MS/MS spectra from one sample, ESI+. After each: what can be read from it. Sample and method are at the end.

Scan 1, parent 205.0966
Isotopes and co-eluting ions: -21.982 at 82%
205.0963 [100] "C11H13N2O2+ precursor", 187.0859 [47] "C11H11N2O+ (loss of H2O)", 161.0704 [19] "C9H9N2O+ (loss of C2H4O)", 132.0439 [16] "C8H6NO+ (loss of C3H7NO)", 149.0701 [14] "C8H9N2O+ (loss of C3H4O)", 149.0227 [8],
172.8286 [7], 91.0532 [6] "C7H7+"
Call: The ion is C11H13N2O2+. Confidence 1.00. Observed at 4.4 min. CE 35.

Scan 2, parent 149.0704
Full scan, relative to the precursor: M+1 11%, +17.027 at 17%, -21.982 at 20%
149.0703 [100] "C8H9N2O+ precursor", 132.0437 [36] "C8H6NO+ (loss of NH3)", 104.0490 [15] "C7H6N+ (loss of CH3NO)", 126.0543 [5], 95.0488 [5] "C6H7O+ (loss of C2H2N2)", 121.0281 [3],
71.0727 [3], 108.0441 [3] "C6H6NO+ (loss of C2H3N)", 65.0382 [3] "C5H5+ (loss of C3H4N2O)", 121.0757 [2] "C7H9N2+ (loss of CO)", 112.0148 [2]
Call: The ion is C8H9N2O+. Confidence 1.00. Observed at 4.3 min. CE 35.

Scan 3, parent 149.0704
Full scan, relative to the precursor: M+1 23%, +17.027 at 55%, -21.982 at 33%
149.0703 [100] "C8H9N2O+ precursor", 132.0438 [32] "C8H6NO+ (loss of NH3)", 104.0489 [12] "C7H6N+ (loss of CH3NO)", 108.0440 [10] "C6H6NO+ (loss of C2H3N)", 121.0281 [7], 65.0382 [6] "C5H5+ (loss of C3H4N2O)",
126.0544 [5], 146.8749 [4], 78.9411 [4]
Call: The ion is C8H9N2O+. Confidence 1.00. Observed at 4.3 min. CE 35.

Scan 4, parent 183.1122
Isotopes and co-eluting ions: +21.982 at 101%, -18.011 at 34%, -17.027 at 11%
183.1119 [100] "C9H15N2O2+ precursor", 165.1016 [64] "C9H13N2O+ (loss of H2O)", 83.0599 [63] "C4H7N2+", 97.0755 [54] "C5H9N2+ (loss of C4H6O2)", 137.1067 [45] "C8H13N2+ (loss of CH2O2)", 70.0648 [35] "C4H8N+",
113.9632 [26], 101.1361 [24], 55.0539 [24] "C4H7+", 137.0706 [23] "C7H9N2O+ (loss of C2H6O)", 81.9418 [22], 72.9368 [21],
56.0493 [20] "C3H6N+"
Call: Ion formula probably C9H15N2O2+. Confidence 0.79. Observed at 4.4 min. CE 35.

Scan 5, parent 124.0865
124.0864 [100] "C6H10N3+ precursor", 107.0598 [64] "C6H7N2+ (loss of NH3)", 96.0552 [20] "C4H6N3+ (loss of C2H4)", 82.0648 [18] "C5H8N+ (loss of CH2N2)", 112.0389 [16], 57.0444 [16] "C2H5N2+ (loss of C4H5N)",
93.0444 [14] "C5H5N2+ (loss of CH5N)", 83.0597 [12] "C4H7N2+ (loss of C2H3N)", 96.0440 [11], 82.0516 [8]
Call: The ion is C6H10N3+. Confidence 1.00. Observed at 4.3 min. CE 35.

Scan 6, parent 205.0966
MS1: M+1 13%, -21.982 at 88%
205.0963 [100] "C11H13N2O2+ precursor", 187.0859 [65] "C11H11N2O+ (loss of H2O)", 149.0704 [23] "C8H9N2O+ (loss of C3H4O)", 161.0701 [13] "C9H9N2O+ (loss of C2H4O)", 132.0441 [12] "C8H6NO+ (loss of C3H7NO)", 52.8950 [9],
71.8945 [8]
Call: The ion is C11H13N2O2+. Confidence 1.00. Observed at 4.4 min. CE 35.

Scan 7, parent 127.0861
85.0756 [100] "C4H9N2+ (loss of C2H2O)", 56.9058 [9], 110.0707 [8], 68.0490 [8] "C4H6N+ (loss of C2H5NO)", 108.9662 [7], 53.0230 [7],
52.9500 [7], 101.9381 [7]
Call: The ion is C6H11N2O+. Confidence 0.96. Observed at 4.4 min. CE 35.

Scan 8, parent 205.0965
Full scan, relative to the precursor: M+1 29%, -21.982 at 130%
205.0964 [100] "C11H13N2O2+ precursor", 187.0858 [39] "C11H11N2O+ (loss of H2O)", 161.0704 [19] "C9H9N2O+ (loss of C2H4O)", 132.0439 [18] "C8H6NO+ (loss of C3H7NO)", 149.0227 [12], 137.9220 [9],
163.9939 [8]
Call: The ion is C11H13N2O2+. Confidence 1.00. Observed at 4.3 min. CE 35.

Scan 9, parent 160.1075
101.0592 [100] "C5H9O2+ (loss of CH5N3)", 59.0488 [56] "C3H7O+", 143.0597 [42], 160.1073 [34] "C6H14N3O2+ precursor", 86.0597 [15] "C4H8NO+ (loss of C2H6N2O)", 83.0488 [12] "C5H7O+ (loss of CH7N3O)",
66.9380 [11]
Call: Ion C6H14N3O2+, likely [M+H]+ of C6H13N3O2; structure open. Likely class: Carboxylic acids and derivatives. Confidence 0.96. Observed at 4.3 min. CE 35.
Candidates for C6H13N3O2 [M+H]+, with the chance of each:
  0.47 Guanidinobutyric acid methyl ester, COC(=O)CCCNC(=N)N
  0.53 other

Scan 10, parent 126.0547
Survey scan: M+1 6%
70.0647 [100] "C4H8N+ (loss of C2O2)", 58.0649 [15], 97.9957 [11], 119.1439 [9], 112.0062 [9], 89.0444 [8]
Call: The ion is C6H8NO2+. Confidence 0.95. Observed at 4.3 min. CE 35.

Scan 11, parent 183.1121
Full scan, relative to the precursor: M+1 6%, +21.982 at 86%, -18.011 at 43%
183.1119 [100] "C9H15N2O2+ precursor", 165.1016 [78] "C9H13N2O+ (loss of H2O)", 137.1066 [59] "C8H13N2+ (loss of CH2O2)", 97.0755 [41] "C5H9N2+ (loss of C4H6O2)", 83.0600 [36] "C4H7N2+", 113.9633 [28],
70.0648 [27] "C4H8N+", 131.9736 [19], 123.0910 [16] "C7H11N2+ (loss of C2H4O2)", 55.0539 [16] "C4H7+", 95.0600 [14] "C5H7N2+ (loss of C4H8O2)", 87.0438 [14] "C4H7O2+ (loss of C5H8N2)",
82.0648 [13] "C5H8N+", 71.9240 [11]
Call: Ion C9H15N2O2+, likely [M+H]+ of C9H14N2O2; structure open. Confidence 0.86. Observed at 4.4 min. CE 35.

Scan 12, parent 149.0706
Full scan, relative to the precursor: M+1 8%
149.0702 [100] "C8H9N2O+ precursor", 132.0437 [35] "C8H6NO+ (loss of NH3)", 104.0489 [17] "C7H6N+ (loss of CH3NO)", 65.0384 [3] "C5H5+ (loss of C3H4N2O)", 108.0439 [3] "C6H6NO+ (loss of C2H3N)", 126.0544 [3],
95.0483 [2] "C6H7O+ (loss of C2H2N2)", 88.0752 [2], 121.0276 [2], 54.0300 [2], 66.9101 [2], 121.0755 [2] "C7H9N2+ (loss of CO)"
Call: The ion is C8H9N2O+. Confidence 1.00. Observed at 4.4 min. CE 35.

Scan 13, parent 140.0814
70.0647 [100] "C4H8N+ (loss of C2H2N2O)", 140.0812 [30] "C6H10N3O+ precursor", 58.0648 [15] "C3H8N+ (loss of C3H2N2O)", 116.9717 [13], 57.0051 [11], 90.9624 [10],
138.0044 [8]
Call: The ion is C6H10N3O+. Confidence 1.00. Observed at 4.2 min. CE 35.

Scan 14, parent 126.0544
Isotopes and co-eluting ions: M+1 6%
70.0648 [100] "C4H8N+ (loss of C2O2)", 58.0648 [15], 73.9631 [9], 105.0573 [8]
Call: The ion is C6H8NO2+. Confidence 0.96. Observed at 4.3 min. CE 35.

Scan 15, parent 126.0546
126.0544 [100] "C6H8NO2+ precursor", 81.0331 [8] "C5H5O+ (loss of CH3NO)", 53.0383 [7] "C4H5+ (loss of C2H3NO2)", 56.0492 [6] "C3H6N+ (loss of C3H2O2)", 54.0335 [6] "C3H4N+ (loss of C3H4O2)", 71.0124 [5] "C3H3O2+ (loss of C3H5N)",
80.0490 [5] "C5H6N+ (loss of CH2O2)", 70.0647 [4] "C4H8N+ (loss of C2O2)", 55.0539 [4] "C4H7+ (loss of C2HNO2)", 108.0438 [3] "C6H6NO+ (loss of H2O)", 68.9967 [2] "C3HO2+ (loss of C3H7N)", 57.0331 [2] "C3H5O+ (loss of C3H3NO)",
109.0280 [2] "C6H5O2+ (loss of NH3)", 58.0648 [2], 54.0348 [1], 109.0753 [1], 98.0709 [1], 71.0654 [1],
65.0966 [1]
Call: Ion C6H8NO2+, likely [M+H]+ of C6H7NO2; structure open. Confidence 0.97. Observed at 4.4 min. CE 35.
Candidates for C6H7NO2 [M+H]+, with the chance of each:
  0.06 2-methyl-4H-1,4-oxazepin-5-one, CC1=CNC(=O)C=CO1
  0.04 Cc1occc(=O)c1N (in silico)
  0.03 Cc1c(N)occc1=O (in silico)
  0.87 other

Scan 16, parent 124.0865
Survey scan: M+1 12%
124.0864 [100] "C6H10N3+ precursor", 107.0599 [41] "C6H7N2+ (loss of NH3)", 57.0444 [22] "C2H5N2+ (loss of C4H5N)", 96.0552 [18] "C4H6N3+ (loss of C2H4)", 92.0364 [11] "C5H4N2+•", 82.0647 [11] "C5H8N+ (loss of CH2N2)",
112.0388 [10], 83.0599 [10] "C4H7N2+ (loss of C2H3N)", 80.0490 [8] "C5H6N+ (loss of CH4N2)", 93.0445 [6] "C5H5N2+ (loss of CH5N)", 117.0921 [5], 107.9729 [5]
Call: The ion is C6H10N3+. Confidence 1.00. Observed at 4.3 min. CE 35.

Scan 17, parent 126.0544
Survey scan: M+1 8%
126.0544 [100] "C6H8NO2+ precursor", 53.0383 [7] "C4H5+ (loss of C2H3NO2)", 56.0491 [7] "C3H6N+ (loss of C3H2O2)", 80.0490 [6] "C5H6N+ (loss of CH2O2)", 81.0331 [6] "C5H5O+ (loss of CH3NO)", 71.0123 [5] "C3H3O2+ (loss of C3H5N)",
108.0439 [5] "C6H6NO+ (loss of H2O)", 54.0335 [4] "C3H4N+ (loss of C3H4O2)", 55.0539 [4] "C4H7+ (loss of C2HNO2)", 109.0280 [3] "C6H5O2+ (loss of NH3)", 55.0175 [3] "C3H3O+ (loss of C3H5NO)", 68.9967 [2] "C3HO2+ (loss of C3H7N)",
70.0647 [2] "C4H8N+ (loss of C2O2)", 98.0597 [2] "C5H8NO+ (loss of CO)", 84.9593 [2], 107.9195 [1], 109.0753 [1], 53.0395 [1],
113.9438 [1]
Call: Ion C6H8NO2+, likely [M+H]+ of C6H7NO2; structure open. Confidence 0.98. Observed at 4.4 min. CE 35.
Candidates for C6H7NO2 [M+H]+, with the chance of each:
  0.06 2-methyl-4H-1,4-oxazepin-5-one, CC1=CNC(=O)C=CO1
  0.04 Cc1occc(=O)c1N (in silico)
  0.03 Cc1c(N)occc1=O (in silico)
  0.87 other

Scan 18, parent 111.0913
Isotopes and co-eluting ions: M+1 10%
70.0647 [100] "C4H8N+ (loss of C2H3N)", 96.0439 [61], 95.0600 [33] "C5H7N2+ (loss of CH4)", 78.0334 [27], 106.0856 [12]
Call: The ion is C6H11N2+. Confidence 1.00. Observed at 4.2 min. CE 35.

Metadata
Organism: Homo sapiens
Instrument: Obitrap ID-X Tribrid
Method: HILIC, positive ESI, metabolomics
Material: tibial bone
Time: 219 days post-mortem
Decomposition stage: Skeletonised
Clinical group: deceased body donor
Data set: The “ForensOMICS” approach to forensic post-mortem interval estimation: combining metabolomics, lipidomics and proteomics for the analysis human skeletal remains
